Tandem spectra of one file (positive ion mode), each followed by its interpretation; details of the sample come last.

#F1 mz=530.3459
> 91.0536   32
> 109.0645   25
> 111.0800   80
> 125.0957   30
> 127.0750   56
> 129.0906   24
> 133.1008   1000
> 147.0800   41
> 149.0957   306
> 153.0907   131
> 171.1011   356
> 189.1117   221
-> The ion is C31H48NO6+. (p = 0.92). RT = 7.7 min.
Peak assignments: 111.0800 C7H11O+ | 127.0750 C7H11O2+ | 133.1008 C10H13+ | 147.0800 C10H11O+ | 149.0957 C10H13O+ | 153.0907 C9H13O2+ | 171.1011 C9H15O3+ | 189.1117 C9H17O4+

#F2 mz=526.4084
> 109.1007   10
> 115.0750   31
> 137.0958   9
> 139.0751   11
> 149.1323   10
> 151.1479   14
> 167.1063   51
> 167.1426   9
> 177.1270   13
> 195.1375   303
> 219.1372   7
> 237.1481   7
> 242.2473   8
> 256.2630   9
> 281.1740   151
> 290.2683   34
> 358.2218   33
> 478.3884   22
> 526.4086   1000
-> Tentative composition C30H56NO6+. (p = 0.66). RT = 7.7 min.
Peak assignments: 115.0750 C6H11O2+ | 151.1479 C11H19+ | 167.1063 C10H15O2+ | 177.1270 C12H17O+ | 195.1375 C12H19O2+ | 281.1740 C16H25O4+ | 290.2683 C16H36NO3+ | 358.2218 C18H32NO6+ | 478.3884 C29H52NO4+ | 526.4086 C30H56NO6+ precursor

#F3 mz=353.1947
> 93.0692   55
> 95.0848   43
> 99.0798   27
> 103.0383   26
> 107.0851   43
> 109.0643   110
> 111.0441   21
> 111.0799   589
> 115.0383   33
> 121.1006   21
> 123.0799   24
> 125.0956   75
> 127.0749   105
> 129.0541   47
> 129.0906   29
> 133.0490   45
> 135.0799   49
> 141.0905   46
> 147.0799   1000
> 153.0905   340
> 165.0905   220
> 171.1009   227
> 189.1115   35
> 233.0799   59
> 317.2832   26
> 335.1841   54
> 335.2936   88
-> The ion is C19H29O6+. (p = 0.97). RT = 8.0 min.
Peak assignments: 93.0692 C7H9+ | 95.0848 C7H11+ | 107.0851 C8H11+ | 109.0643 C7H9O+ | 111.0799 C7H11O+ | 125.0956 C8H13O+ | 127.0749 C7H11O2+ | 129.0541 C6H9O3+ | 133.0490 C5H9O4+ | 135.0799 C9H11O+ | 141.0905 C8H13O2+ | 147.0799 C10H11O+ | 153.0905 C9H13O2+ | 165.0905 C10H13O2+ | 171.1009 C9H15O3+ | 335.1841 C19H27O5+

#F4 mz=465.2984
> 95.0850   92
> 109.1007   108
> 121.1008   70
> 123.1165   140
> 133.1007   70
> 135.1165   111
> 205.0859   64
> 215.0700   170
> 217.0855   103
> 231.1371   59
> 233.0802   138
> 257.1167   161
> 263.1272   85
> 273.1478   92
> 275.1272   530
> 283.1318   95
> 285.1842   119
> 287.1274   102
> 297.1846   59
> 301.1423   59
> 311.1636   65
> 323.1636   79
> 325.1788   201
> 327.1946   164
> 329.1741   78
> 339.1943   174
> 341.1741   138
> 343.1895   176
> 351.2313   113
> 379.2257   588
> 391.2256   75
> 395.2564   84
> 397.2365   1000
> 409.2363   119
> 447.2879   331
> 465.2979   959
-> Tentative composition C30H41O4+. (p = 0.78). RT = 8.4 min.
Peak assignments: 95.0850 C7H11+ | 109.1007 C8H13+ | 121.1008 C9H13+ | 123.1165 C9H15+ | 133.1007 C10H13+ | 135.1165 C10H15+ | 205.0859 C12H13O3+ | 215.0700 C13H11O3+ | 217.0855 C13H13O3+ | 231.1371 C15H19O2+ | 233.0802 C13H13O4+ | 257.1167 C16H17O3+ | 263.1272 C15H19O4+ | 273.1478 C17H21O3+ | 275.1272 C16H19O4+ | 283.1318 C18H19O3+ | 285.1842 C19H25O2+ | 287.1274 C17H19O4+ | 297.1846 C20H25O2+ | 301.1423 C18H21O4+ | 311.1636 C20H23O3+ | 323.1636 C21H23O3+ | 325.1788 C21H25O3+ | 327.1946 C21H27O3+ | 329.1741 C20H25O4+ | 339.1943 C22H27O3+ | 341.1741 C21H25O4+ | 343.1895 C21H27O4+ | 351.2313 C24H31O2+ | 379.2257 C25H31O3+ | 391.2256 C26H31O3+ | 395.2564 C26H35O3+ | 397.2365 C25H33O4+ | 409.2363 C26H33O4+ | 447.2879 C30H39O3+ | 465.2979 C30H41O4+ precursor

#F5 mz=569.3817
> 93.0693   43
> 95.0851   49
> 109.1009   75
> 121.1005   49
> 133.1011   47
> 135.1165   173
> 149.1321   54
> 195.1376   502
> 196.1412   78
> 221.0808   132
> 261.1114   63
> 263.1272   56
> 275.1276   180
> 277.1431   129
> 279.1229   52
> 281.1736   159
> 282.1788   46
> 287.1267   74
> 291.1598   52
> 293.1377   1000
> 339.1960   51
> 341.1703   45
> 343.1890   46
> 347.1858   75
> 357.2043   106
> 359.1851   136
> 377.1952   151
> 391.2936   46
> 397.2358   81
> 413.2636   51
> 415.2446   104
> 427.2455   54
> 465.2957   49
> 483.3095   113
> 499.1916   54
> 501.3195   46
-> C35H53O6+; most likely C35H52O6 as [M+H]+. No structure assigned. (p = 0.91). RT = 8.2 min.
Peak assignments: 93.0693 C7H9+ | 95.0851 C7H11+ | 109.1009 C8H13+ | 121.1005 C9H13+ | 133.1011 C10H13+ | 135.1165 C10H15+ | 149.1321 C11H17+ | 195.1376 C12H19O2+ | 221.0808 C12H13O4+ | 261.1114 C15H17O4+ | 263.1272 C15H19O4+ | 275.1276 C16H19O4+ | 277.1431 C16H21O4+ | 279.1229 C15H19O5+ | 281.1736 C16H25O4+ | 287.1267 C17H19O4+ | 293.1377 C16H21O5+ | 343.1890 C21H27O4+ | 357.2043 C22H29O4+ | 359.1851 C21H27O5+ | 377.1952 C21H29O6+ | 397.2358 C25H33O4+ | 415.2446 C25H35O5+ | 427.2455 C26H35O5+ | 483.3095 C30H43O5+ | 501.3195 C30H45O6+

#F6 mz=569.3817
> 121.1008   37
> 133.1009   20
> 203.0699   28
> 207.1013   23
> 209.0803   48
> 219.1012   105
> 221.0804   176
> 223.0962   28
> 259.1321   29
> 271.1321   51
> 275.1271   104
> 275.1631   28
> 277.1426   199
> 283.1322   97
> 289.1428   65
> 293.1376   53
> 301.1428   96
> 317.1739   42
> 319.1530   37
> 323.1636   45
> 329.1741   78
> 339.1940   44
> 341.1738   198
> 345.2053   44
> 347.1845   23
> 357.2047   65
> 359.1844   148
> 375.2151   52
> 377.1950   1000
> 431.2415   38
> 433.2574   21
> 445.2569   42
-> C35H53O6+; most likely C35H52O6 as [M+H]+. No structure assigned. (p = 0.97). RT = 8.3 min.
Peak assignments: 209.0803 C11H13O4+ | 219.1012 C13H15O3+ | 221.0804 C12H13O4+ | 271.1321 C17H19O3+ | 275.1271 C16H19O4+ | 277.1426 C16H21O4+ | 283.1322 C18H19O3+ | 289.1428 C17H21O4+ | 293.1376 C16H21O5+ | 301.1428 C18H21O4+ | 317.1739 C19H25O4+ | 323.1636 C21H23O3+ | 329.1741 C20H25O4+ | 339.1940 C22H27O3+ | 341.1738 C21H25O4+ | 345.2053 C21H29O4+ | 357.2047 C22H29O4+ | 359.1844 C21H27O5+ | 375.2151 C22H31O5+ | 377.1950 C21H29O6+ | 445.2569 C26H37O6+

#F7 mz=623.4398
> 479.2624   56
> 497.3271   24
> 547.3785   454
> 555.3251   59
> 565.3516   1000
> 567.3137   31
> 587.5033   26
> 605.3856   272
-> No confident match or formula. RT = 8.4 min

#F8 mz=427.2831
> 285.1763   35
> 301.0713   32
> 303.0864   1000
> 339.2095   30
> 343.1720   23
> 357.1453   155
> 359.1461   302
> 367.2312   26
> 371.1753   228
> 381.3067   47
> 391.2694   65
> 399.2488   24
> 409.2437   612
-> No confident match or formula. RT = 8.3 min

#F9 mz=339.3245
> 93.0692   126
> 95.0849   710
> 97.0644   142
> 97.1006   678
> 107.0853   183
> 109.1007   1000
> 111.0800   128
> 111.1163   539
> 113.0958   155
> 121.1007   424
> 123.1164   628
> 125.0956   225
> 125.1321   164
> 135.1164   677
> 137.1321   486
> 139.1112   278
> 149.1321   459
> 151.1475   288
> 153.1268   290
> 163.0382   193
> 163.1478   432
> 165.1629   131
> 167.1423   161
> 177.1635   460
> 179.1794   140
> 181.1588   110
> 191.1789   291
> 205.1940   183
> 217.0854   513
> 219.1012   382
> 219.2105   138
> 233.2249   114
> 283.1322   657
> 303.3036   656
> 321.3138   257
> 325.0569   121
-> C22H43O2+; most likely C22H42O2 as [M+H]+. No structure assigned. (p = 0.77). RT = 8.4 min.
Peak assignments: 93.0692 C7H9+ | 95.0849 C7H11+ | 97.0644 C6H9O+ | 97.1006 C7H13+ | 107.0853 C8H11+ | 109.1007 C8H13+ | 111.0800 C7H11O+ | 111.1163 C8H15+ | 113.0958 C7H13O+ | 121.1007 C9H13+ | 123.1164 C9H15+ | 125.0956 C8H13O+ | 125.1321 C9H17+ | 135.1164 C10H15+ | 137.1321 C10H17+ | 139.1112 C9H15O+ | 149.1321 C11H17+ | 151.1475 C11H19+ | 153.1268 C10H17O+ | 163.1478 C12H19+ | 165.1629 C12H21+ | 167.1423 C11H19O+ | 177.1635 C13H21+ | 179.1794 C13H23+ | 181.1588 C12H21O+ | 303.3036 C22H39+ | 321.3138 C22H41O+

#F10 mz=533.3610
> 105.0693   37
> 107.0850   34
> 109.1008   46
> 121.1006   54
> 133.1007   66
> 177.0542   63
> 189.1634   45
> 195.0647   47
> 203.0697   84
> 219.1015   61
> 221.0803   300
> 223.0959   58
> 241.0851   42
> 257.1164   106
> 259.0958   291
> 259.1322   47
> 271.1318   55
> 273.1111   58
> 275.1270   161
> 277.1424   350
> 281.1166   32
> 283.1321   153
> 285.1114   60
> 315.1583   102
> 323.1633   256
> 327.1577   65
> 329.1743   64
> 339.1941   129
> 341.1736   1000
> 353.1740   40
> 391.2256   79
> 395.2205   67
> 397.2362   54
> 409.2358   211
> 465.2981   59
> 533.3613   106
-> Tentative composition C35H49O4+. Another ion of the same compound would help confirm this. (p = 0.62). RT = 8.0 min.
Peak assignments: 109.1008 C8H13+ | 121.1006 C9H13+ | 133.1007 C10H13+ | 177.0542 C10H9O3+ | 189.1634 C14H21+ | 195.0647 C10H11O4+ | 203.0697 C12H11O3+ | 219.1015 C13H15O3+ | 221.0803 C12H13O4+ | 223.0959 C12H15O4+ | 241.0851 C15H13O3+ | 257.1164 C16H17O3+ | 259.0958 C15H15O4+ | 259.1322 C16H19O3+ | 271.1318 C17H19O3+ | 273.1111 C16H17O4+ | 275.1270 C16H19O4+ | 277.1424 C16H21O4+ | 283.1321 C18H19O3+ | 285.1114 C17H17O4+ | 315.1583 C19H23O4+ | 323.1633 C21H23O3+ | 327.1577 C20H23O4+ | 329.1743 C20H25O4+ | 339.1941 C22H27O3+ | 341.1736 C21H25O4+ | 353.1740 C22H25O4+ | 391.2256 C26H31O3+ | 395.2205 C25H31O4+ | 397.2362 C25H33O4+ | 409.2358 C26H33O4+ | 465.2981 C30H41O4+ | 533.3613 C35H49O4+ precursor

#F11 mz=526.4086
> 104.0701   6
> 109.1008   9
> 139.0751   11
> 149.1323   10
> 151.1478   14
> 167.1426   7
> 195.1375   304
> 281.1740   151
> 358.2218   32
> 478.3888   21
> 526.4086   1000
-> Tentative composition C30H56NO6+. (p = 0.66). RT = 7.9 min.
Peak assignments: 151.1478 C11H19+ | 195.1375 C12H19O2+ | 281.1740 C16H25O4+ | 358.2218 C18H32NO6+ | 478.3888 C29H52NO4+ | 526.4086 C30H56NO6+ precursor

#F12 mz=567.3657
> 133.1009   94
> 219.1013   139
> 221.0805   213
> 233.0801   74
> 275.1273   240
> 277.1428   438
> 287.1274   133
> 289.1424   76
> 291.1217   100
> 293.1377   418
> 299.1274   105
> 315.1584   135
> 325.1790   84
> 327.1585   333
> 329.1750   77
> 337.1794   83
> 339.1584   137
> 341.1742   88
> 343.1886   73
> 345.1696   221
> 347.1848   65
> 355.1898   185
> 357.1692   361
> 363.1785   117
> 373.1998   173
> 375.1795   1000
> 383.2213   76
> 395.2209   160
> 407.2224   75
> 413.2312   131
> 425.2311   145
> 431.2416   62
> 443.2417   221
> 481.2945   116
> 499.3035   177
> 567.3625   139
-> The ion is C35H51O6+. (p = 0.98). RT = 7.9 min.
Peak assignments: 133.1009 C10H13+ | 219.1013 C13H15O3+ | 221.0805 C12H13O4+ | 233.0801 C13H13O4+ | 275.1273 C16H19O4+ | 277.1428 C16H21O4+ | 287.1274 C17H19O4+ | 289.1424 C17H21O4+ | 291.1217 C16H19O5+ | 293.1377 C16H21O5+ | 299.1274 C18H19O4+ | 315.1584 C19H23O4+ | 325.1790 C21H25O3+ | 327.1585 C20H23O4+ | 329.1750 C20H25O4+ | 337.1794 C22H25O3+ | 339.1584 C21H23O4+ | 341.1742 C21H25O4+ | 343.1886 C21H27O4+ | 345.1696 C20H25O5+ | 347.1848 C20H27O5+ | 355.1898 C22H27O4+ | 357.1692 C21H25O5+ | 363.1785 C20H27O6+ | 373.1998 C22H29O5+ | 375.1795 C21H27O6+ | 383.2213 C24H31O4+ | 395.2209 C25H31O4+ | 413.2312 C25H33O5+ | 425.2311 C26H33O5+ | 431.2416 C25H35O6+ | 443.2417 C26H35O6+ | 481.2945 C30H41O5+ | 499.3035 C30H43O6+ | 567.3625 C35H51O6+ precursor

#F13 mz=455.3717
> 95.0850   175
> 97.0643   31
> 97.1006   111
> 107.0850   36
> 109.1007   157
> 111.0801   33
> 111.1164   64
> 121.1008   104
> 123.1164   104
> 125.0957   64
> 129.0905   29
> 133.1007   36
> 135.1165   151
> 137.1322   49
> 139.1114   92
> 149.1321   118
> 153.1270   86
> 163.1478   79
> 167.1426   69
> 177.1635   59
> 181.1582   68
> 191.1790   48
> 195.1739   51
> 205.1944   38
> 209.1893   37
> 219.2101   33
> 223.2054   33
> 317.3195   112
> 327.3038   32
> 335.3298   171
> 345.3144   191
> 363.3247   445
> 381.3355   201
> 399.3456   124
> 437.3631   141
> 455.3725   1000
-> Tentative composition C27H51O5+. (p = 0.86). RT = 8.2 min.
Peak assignments: 95.0850 C7H11+ | 97.0643 C6H9O+ | 97.1006 C7H13+ | 107.0850 C8H11+ | 109.1007 C8H13+ | 111.0801 C7H11O+ | 111.1164 C8H15+ | 121.1008 C9H13+ | 123.1164 C9H15+ | 125.0957 C8H13O+ | 129.0905 C7H13O2+ | 133.1007 C10H13+ | 135.1165 C10H15+ | 137.1322 C10H17+ | 139.1114 C9H15O+ | 149.1321 C11H17+ | 153.1270 C10H17O+ | 163.1478 C12H19+ | 167.1426 C11H19O+ | 177.1635 C13H21+ | 181.1582 C12H21O+ | 191.1790 C14H23+ | 195.1739 C13H23O+ | 205.1944 C15H25+ | 209.1893 C14H25O+ | 219.2101 C16H27+ | 223.2054 C15H27O+ | 317.3195 C23H41+ | 327.3038 C24H39+ | 335.3298 C23H43O+ | 345.3144 C24H41O+ | 363.3247 C24H43O2+ | 381.3355 C24H45O3+ | 399.3456 C24H47O4+ | 437.3631 C27H49O4+ | 455.3725 C27H51O5+ precursor

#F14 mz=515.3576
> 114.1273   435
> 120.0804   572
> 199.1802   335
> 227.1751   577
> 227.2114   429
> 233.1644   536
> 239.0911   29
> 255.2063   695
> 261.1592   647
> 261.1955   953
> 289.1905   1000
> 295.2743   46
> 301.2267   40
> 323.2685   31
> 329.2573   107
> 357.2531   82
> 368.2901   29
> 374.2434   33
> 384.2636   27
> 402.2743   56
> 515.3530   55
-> C29H47N4O4+; most likely C29H46N4O4 as [M+H]+. No structure assigned. Likely class: Carboxylic acids and derivatives. (p = 0.94). RT = 7.8 min.
Peak assignments: 114.1273 C7H16N+ | 120.0804 C8H10N+ | 199.1802 C11H23N2O+ | 227.1751 C12H23N2O2+ | 227.2114 C13H27N2O+ | 233.1644 C14H21N2O+ | 255.2063 C14H27N2O2+ | 261.1592 C15H21N2O2+ | 261.1955 C16H25N2O+ | 289.1905 C17H25N2O2+ | 295.2743 C18H35N2O+ | 301.2267 C19H29N2O+ | 329.2573 C21H33N2O+ | 357.2531 C22H33N2O2+ | 402.2743 C23H36N3O3+ | 515.3530 C29H47N4O4+ precursor

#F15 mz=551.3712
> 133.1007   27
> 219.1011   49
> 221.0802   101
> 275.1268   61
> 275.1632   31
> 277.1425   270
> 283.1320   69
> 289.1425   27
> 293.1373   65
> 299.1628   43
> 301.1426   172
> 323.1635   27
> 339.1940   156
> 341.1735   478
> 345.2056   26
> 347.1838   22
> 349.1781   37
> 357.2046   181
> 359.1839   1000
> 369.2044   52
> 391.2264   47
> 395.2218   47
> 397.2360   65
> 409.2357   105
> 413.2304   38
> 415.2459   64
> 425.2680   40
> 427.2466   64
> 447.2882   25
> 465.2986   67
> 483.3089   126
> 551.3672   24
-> Tentative composition C35H51O5+. (p = 0.76). RT = 7.7 min.
Peak assignments: 219.1011 C13H15O3+ | 221.0802 C12H13O4+ | 275.1268 C16H19O4+ | 277.1425 C16H21O4+ | 283.1320 C18H19O3+ | 293.1373 C16H21O5+ | 299.1628 C19H23O3+ | 301.1426 C18H21O4+ | 339.1940 C22H27O3+ | 341.1735 C21H25O4+ | 357.2046 C22H29O4+ | 359.1839 C21H27O5+ | 369.2044 C23H29O4+ | 391.2264 C26H31O3+ | 395.2218 C25H31O4+ | 397.2360 C25H33O4+ | 409.2357 C26H33O4+ | 415.2459 C25H35O5+ | 425.2680 C27H37O4+ | 427.2466 C26H35O5+ | 465.2986 C30H41O4+ | 483.3089 C30H43O5+ | 551.3672 C35H51O5+ precursor

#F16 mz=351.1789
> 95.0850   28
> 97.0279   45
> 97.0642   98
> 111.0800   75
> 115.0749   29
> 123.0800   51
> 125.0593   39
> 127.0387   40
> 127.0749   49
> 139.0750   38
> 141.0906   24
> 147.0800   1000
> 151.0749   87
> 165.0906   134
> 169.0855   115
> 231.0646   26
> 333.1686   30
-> The ion is C19H27O6+. (p = 0.99). RT = 7.7 min.
Peak assignments: 97.0279 C5H5O2+ | 97.0642 C6H9O+ | 111.0800 C7H11O+ | 123.0800 C8H11O+ | 127.0749 C7H11O2+ | 147.0800 C10H11O+ | 151.0749 C9H11O2+ | 165.0906 C10H13O2+ | 169.0855 C9H13O3+

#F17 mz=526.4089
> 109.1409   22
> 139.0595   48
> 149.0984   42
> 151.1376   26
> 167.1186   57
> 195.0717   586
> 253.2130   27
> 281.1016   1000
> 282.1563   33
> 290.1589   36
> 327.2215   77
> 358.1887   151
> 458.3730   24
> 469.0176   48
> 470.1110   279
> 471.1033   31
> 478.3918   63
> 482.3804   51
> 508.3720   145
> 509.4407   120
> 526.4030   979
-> Unassigned. RT = 8.1 min

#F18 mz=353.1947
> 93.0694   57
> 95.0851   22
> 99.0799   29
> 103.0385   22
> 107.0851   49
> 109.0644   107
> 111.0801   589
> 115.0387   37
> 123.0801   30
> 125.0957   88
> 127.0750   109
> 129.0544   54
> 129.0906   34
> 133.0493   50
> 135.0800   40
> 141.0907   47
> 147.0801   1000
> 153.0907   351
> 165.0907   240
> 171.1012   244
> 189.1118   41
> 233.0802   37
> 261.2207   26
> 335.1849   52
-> The ion is C19H29O6+. (p = 0.97). RT = 7.8 min.
Peak assignments: 93.0694 C7H9+ | 107.0851 C8H11+ | 109.0644 C7H9O+ | 111.0801 C7H11O+ | 125.0957 C8H13O+ | 127.0750 C7H11O2+ | 129.0544 C6H9O3+ | 133.0493 C5H9O4+ | 135.0800 C9H11O+ | 141.0907 C8H13O2+ | 147.0801 C10H11O+ | 153.0907 C9H13O2+ | 165.0907 C10H13O2+ | 171.1012 C9H15O3+ | 189.1118 C9H17O4+ | 335.1849 C19H27O5+

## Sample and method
Source given for the study: soil microbial community
MS platform: LTQ Orbitrap Velos Pro
Preparation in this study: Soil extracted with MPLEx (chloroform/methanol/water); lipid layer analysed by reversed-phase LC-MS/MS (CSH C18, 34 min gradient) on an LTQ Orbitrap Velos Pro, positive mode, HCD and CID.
Sample: material: arid grassland soil; method: LC-MS/MS positive mode, reversed-phase lipidomics; time: 20 min after wet-up; treatment: rewetting with water to 19% gravimetric water
Dataset: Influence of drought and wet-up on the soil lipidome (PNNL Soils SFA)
Keywords: soil lipidomics, drought, wet-up
Repository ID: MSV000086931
